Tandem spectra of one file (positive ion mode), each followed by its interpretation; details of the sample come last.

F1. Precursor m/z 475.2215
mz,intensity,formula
86.061,4,
86.097,3,
104.053,3,
120.080,3,
143.082,3,
143.118,3,
153.066,4,C7H9N2O2+
155.081,4,
159.059,3,
171.076,34,C7H11N2O3+
172.078,3,
183.150,5,C10H19N2O+
219.080,19,
220.081,2,
229.154,100,C11H21N2O3+
230.158,16,
247.075,2,
302.172,8,
303.174,3,
320.160,4,C16H22N3O4+
Interpretation: Ion C20H35N4O7S+, likely [M+H]+ of C20H34N4O7S; structure open. Estimated probability 0.98. tR 156 s.
Chance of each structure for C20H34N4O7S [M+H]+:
  12% CCC(C)C(NC(=O)C1CCCN1C(=O)C(CCSC)NC(=O)C(N)CC(=O)O)C(=O)O (in silico)
  4% CSCCC(NC(=O)C(N)CC(=O)O)C(=O)N1CCCC1C(=O)NC(CC(C)C)C(=O)O (in silico)
  84% not listed

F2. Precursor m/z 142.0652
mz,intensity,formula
84.962,16,
88.992,6,
89.039,11,C7H5+ loss of C3H3N
92.057,9,
103.051,7,
104.011,6,
114.038,8,
115.054,100,C9H7+ loss of HCN
116.046,18,
116.066,8,
116.972,10,
117.058,23,C8H7N+•
117.070,20,
118.943,6,
119.045,7,
127.053,6,
128.048,10,
129.043,7,
142.065,25,precursor
Interpretation: Ion C10H8N+, likely [M+H]+ of C10H7N; structure open. Estimated probability 0.90. tR 118 s.

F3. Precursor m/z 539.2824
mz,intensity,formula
84.081,11,C5H10N+
86.061,16,
86.097,17,C5H12N+
110.073,9,
127.086,100,C6H11N2O+
129.102,25,C6H13N2O+
136.075,13,C8H10NO+
143.083,11,
155.081,75,C7H11N2O2+
156.081,11,C11H10N+
171.077,24,C7H11N2O3+
203.103,15,C8H15N2O4+
215.139,46,C10H19N2O3+
226.118,10,C10H16N3O3+
240.137,11,C16H18NO+
268.129,16,C12H18N3O4+
272.159,11,C10H20N6O3+•
325.152,10,C14H21N4O5+
373.173,13,C15H25N4O7+
385.207,31,C17H29N4O6+
482.264,20,
539.283,30,precursor
Interpretation: Ion C24H39N6O8+, likely [M+H]+ of C24H38N6O8; structure open. Class: Polypeptides. Estimated probability 0.94. tR 140 s.
Chance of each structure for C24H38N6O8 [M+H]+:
  21% CC(C)C(NC(=O)C1CCCN1C(=O)CNC(=O)C1CC(O)CN1C(=O)C1CCCN1C(=O)CN)C(=O)O (in silico)
  79% not listed

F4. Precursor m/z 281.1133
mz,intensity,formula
84.044,10,C4H6NO+
84.083,7,
84.962,6,
85.029,5,C4H5O2+
91.053,10,C7H7+
103.049,8,
110.072,12,
120.081,100,C8H10N+
121.084,14,
130.087,8,
157.061,8,C6H9N2O3+
158.029,5,
166.086,27,C9H12NO2+
167.089,13,
172.074,7,
175.090,6,
177.106,12,
190.089,6,
200.959,6,
212.141,5,
246.073,6,
271.059,8,
Interpretation: Ion C13H17N2O5+, likely [M+H]+ of C13H16N2O5; structure open. Class: Carboxylic acids and derivatives. Estimated probability 0.97. tR 120 s.
Chance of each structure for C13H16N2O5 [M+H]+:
  30% Asp-Phe, NC(CC(=O)O)C(=O)NC(Cc1ccccc1)C(=O)O
  18% H-phe-asp-oh, NC(Cc1ccccc1)C(=O)NC(CC(=O)O)C(=O)O
  7% beta-aspartyl-phenylalanine, NC(CC(=O)NC(Cc1ccccc1)C(=O)O)C(=O)O
  3% O=C(O)NCCC(=O)NC(Cc1ccccc1)C(=O)O (in silico)
  42% not listed

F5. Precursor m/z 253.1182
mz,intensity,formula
84.045,19,C4H6NO+
86.099,6,
98.060,7,C5H8NO+
103.057,8,
110.073,21,
120.081,100,C8H10N+
123.082,5,
125.994,5,
129.100,13,
130.087,16,C6H12NO2+
161.105,5,
165.906,5,
166.086,15,C9H12NO2+ loss of C3H5NO2
185.066,5,
188.029,4,
195.114,6,C10H15N2O2+ loss of C2H2O2
198.172,6,
207.114,12,
210.106,5,
226.074,4,
230.960,5,
244.128,4,
Interpretation: Ion C12H17N2O4+, likely [M+H]+ of C12H16N2O4; structure open. Class: Carboxylic acids and derivatives. Estimated probability 0.96. tR 94 s.
Chance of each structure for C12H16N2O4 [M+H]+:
  15% Ser-phe, NC(CO)C(=O)NC(Cc1ccccc1)C(=O)O
  6% H-Phe-Ser-OH, NC(Cc1ccccc1)C(=O)NC(CO)C(=O)O
  79% not listed

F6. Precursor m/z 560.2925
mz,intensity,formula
84.082,4,
86.060,3,
86.097,16,C5H12N+
102.057,2,
120.080,5,C8H10N+
127.087,3,
129.103,7,C6H13N2O+
136.076,2,
171.075,7,
173.128,4,C8H17N2O2+
185.093,3,
199.108,4,
203.102,38,C8H15N2O4+
204.104,4,
211.146,2,
215.139,3,
217.118,100,C9H17N2O4+
218.121,10,
231.098,52,C9H15N2O5+
232.101,5,
330.200,6,C15H28N3O5+
344.184,3,
Interpretation: Ion C24H42N5O10+, likely [M+H]+ of C24H41N5O10; structure open. Class: Polypeptides. Estimated probability 0.96. tR 145 s.
Chance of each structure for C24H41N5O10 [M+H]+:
  12% CCC(C)C(NC(=O)C(CCC(=O)O)NC(=O)C(N)C(C)O)C(=O)N1CCCC1C(=O)NC(C(=O)O)C(C)O (in silico)
  7% CC(C)CC(NC(=O)C(CCC(=O)O)NC(=O)C(N)C(C)O)C(=O)N1CCCC1C(=O)NC(C(=O)O)C(C)O (in silico)
  81% not listed

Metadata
Mass spectrometer: maXis
Sample metadata: extract: methanol; method: polar C18 reverse phase, positive ESI, maXis Q-ToF; medium: reinforced clostridial medium with bile salts; strain: Propionibacterium acnes HL060PA1; run type: medium control; time: 72 h anaerobic incubation
Dataset: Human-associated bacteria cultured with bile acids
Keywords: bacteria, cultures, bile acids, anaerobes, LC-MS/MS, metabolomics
